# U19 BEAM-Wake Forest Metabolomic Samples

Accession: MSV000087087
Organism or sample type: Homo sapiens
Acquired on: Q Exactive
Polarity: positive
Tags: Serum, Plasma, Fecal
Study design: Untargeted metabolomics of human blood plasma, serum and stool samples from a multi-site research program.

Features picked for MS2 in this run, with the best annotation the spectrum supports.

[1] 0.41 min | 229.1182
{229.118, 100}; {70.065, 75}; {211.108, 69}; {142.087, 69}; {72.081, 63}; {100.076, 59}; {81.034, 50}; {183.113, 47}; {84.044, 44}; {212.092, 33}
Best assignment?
Composition C10H17N2O4+; not identified further. Confidence 1.00.
Annotated peaks: 70.065 C4H8N+ | 72.081 C4H10N+ | 81.034 C5H5O+ | 84.044 C4H6NO+ | 100.076 C5H10NO+ | 142.087 C7H12NO2+ | 183.113 C9H15N2O2+ | 211.108 C10H15N2O3+ | 212.092 C10H14NO4+ | 229.118 C10H17N2O4+ precursor

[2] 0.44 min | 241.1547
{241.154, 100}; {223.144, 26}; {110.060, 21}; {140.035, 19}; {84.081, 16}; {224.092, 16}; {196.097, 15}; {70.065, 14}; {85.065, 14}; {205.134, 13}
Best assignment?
Composition C12H21N2O3+; not identified further. Confidence 0.98.
Annotated peaks: 70.065 C4H8N+ | 84.081 C5H10N+ | 85.065 C5H9O+ | 110.060 C6H8NO+ | 140.035 C6H6NO3+ | 196.097 C10H14NO3+ | 205.134 C12H17N2O+ | 223.144 C12H19N2O2+ | 241.154 C12H21N2O3+ precursor

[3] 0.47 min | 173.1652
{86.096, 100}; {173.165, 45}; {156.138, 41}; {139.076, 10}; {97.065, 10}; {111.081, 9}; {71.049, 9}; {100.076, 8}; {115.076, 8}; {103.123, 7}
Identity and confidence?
Ion C9H21N2O+, likely [M+H]+ of C9H20N2O; structure open. Confidence 0.92.
Annotated peaks: 71.049 C4H7O+ | 86.096 C5H12N+ | 100.076 C5H10NO+ | 103.123 C5H15N2+ | 156.138 C9H18NO+ | 173.165 C9H21N2O+ precursor

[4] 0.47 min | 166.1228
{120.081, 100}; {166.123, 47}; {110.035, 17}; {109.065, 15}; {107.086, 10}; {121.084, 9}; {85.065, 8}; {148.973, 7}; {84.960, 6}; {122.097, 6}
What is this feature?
Composition C10H16NO+; not identified further. Confidence 1.00.
Annotated peaks: 85.065 C5H9O+ | 107.086 C8H11+ | 109.065 C7H9O+ | 120.081 C8H10N+ | 122.097 C8H12N+ | 166.123 C10H16NO+ precursor

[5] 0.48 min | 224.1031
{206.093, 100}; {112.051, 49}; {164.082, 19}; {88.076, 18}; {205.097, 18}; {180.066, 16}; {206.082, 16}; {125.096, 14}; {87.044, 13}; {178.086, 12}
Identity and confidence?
Ion C10H14N3O3+, likely [M+H]+ of C10H13N3O3; structure open. Confidence 0.75.
Annotated peaks: 87.044 C4H7O2+ | 88.076 C4H10NO+ | 112.051 C4H6N3O+ | 125.096 C8H13O+ | 164.082 C8H10N3O+ | 180.066 C9H10NO3+ | 206.093 C10H12N3O2+

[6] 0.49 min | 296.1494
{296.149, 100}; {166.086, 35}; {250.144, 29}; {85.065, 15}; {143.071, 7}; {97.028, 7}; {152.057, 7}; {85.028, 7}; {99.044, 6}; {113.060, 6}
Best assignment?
Ion C15H22NO5+, likely [M+H]+ of C15H21NO5; structure open. Class: Carboxylic acids and derivatives. Confidence 0.92.
Annotated peaks: 85.028 C4H5O2+ | 85.065 C5H9O+ | 97.028 C5H5O2+ | 99.044 C5H7O2+ | 113.060 C6H9O2+ | 143.071 C7H11O3+ | 166.086 C9H12NO2+ | 250.144 C14H20NO3+ | 296.149 C15H22NO5+ precursor

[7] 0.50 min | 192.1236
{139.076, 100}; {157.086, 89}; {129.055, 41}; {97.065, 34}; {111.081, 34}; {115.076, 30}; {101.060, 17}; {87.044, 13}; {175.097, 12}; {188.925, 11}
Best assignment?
Ion C8H18NO4+, likely [M+NH4]+ of C8H14O4; structure open. Confidence 0.95.
Ranked candidates for C8H14O4 [M+NH4]+: Suberic acid, O=C(O)CCCCCCC(=O)O 0.35 | other 0.65
Annotated peaks: 87.044 C4H7O2+ | 97.065 C6H9O+ | 101.060 C5H9O2+ | 111.081 C7H11O+ | 115.076 C6H11O2+ | 129.055 C6H9O3+ | 139.076 C8H11O2+ | 157.086 C8H13O3+ | 175.097 C8H15O4+

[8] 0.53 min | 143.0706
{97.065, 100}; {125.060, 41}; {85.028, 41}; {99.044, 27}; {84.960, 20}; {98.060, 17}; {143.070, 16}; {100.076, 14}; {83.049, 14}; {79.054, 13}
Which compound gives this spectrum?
Composition C7H11O3+; not identified further. Confidence 0.99.
Annotated peaks: 79.054 C6H7+ | 83.049 C5H7O+ | 85.028 C4H5O2+ | 97.065 C6H9O+ | 99.044 C5H7O2+ | 125.060 C7H9O2+ | 143.070 C7H11O3+ precursor

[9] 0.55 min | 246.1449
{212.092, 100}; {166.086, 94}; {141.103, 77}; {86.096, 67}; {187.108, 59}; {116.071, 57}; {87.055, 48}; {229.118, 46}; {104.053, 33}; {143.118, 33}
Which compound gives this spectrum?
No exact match. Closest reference: aspartylleucine, CC(C)CC(NC(=O)C(N)CC(=O)O)C(=O)O ([M+H]+ 247.1288), shifted by -0.9840 (+HN -O). Ion C10H20N3O4+, neutral C10H19N3O4. The scaffold is a hypothesis.
Annotated peaks: 86.096 C5H12N+ | 87.055 C3H7N2O+ | 116.071 C5H10NO2+ | 141.103 C7H13N2O+ | 143.118 C7H15N2O+ | 166.086 C9H12NO2+ | 187.108 C8H15N2O3+ | 229.118 C10H17N2O4+

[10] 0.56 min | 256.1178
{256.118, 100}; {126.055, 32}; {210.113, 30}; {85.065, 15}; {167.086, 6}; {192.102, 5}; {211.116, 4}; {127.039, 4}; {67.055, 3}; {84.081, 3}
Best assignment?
Ion C12H18NO5+, likely [M+H]+ of C12H17NO5; structure open. Confidence 0.76.
Annotated peaks: 67.055 C5H7+ | 84.081 C5H10N+ | 85.065 C5H9O+ | 126.055 C6H8NO2+ | 127.039 C6H7O3+ | 192.102 C11H14NO2+ | 210.113 C11H16NO3+ | 256.118 C12H18NO5+ precursor

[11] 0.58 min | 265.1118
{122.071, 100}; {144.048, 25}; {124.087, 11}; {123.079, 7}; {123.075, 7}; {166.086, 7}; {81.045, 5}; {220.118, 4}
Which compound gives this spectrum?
Composition C12H17N4OS+; not identified further. Class: Diazines. Confidence 1.00.
Annotated peaks: 81.045 C4H5N2+ | 122.071 C6H8N3+ | 124.087 C6H10N3+ | 144.048 C6H10NOS+

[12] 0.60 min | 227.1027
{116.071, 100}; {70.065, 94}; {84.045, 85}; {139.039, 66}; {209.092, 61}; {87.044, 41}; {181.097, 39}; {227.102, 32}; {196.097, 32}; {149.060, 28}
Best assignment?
Ion C10H15N2O4+, likely [M+H]+ of C10H14N2O4; structure open. Class: Carboxylic acids and derivatives. Confidence 0.87.
Annotated peaks: 70.065 C4H8N+ | 84.045 C4H6NO+ | 87.044 C4H7O2+ | 116.071 C5H10NO2+ | 139.039 C7H7O3+ | 149.060 C9H9O2+ | 181.097 C9H13N2O2+ | 209.092 C10H13N2O3+ | 227.102 C10H15N2O4+ precursor
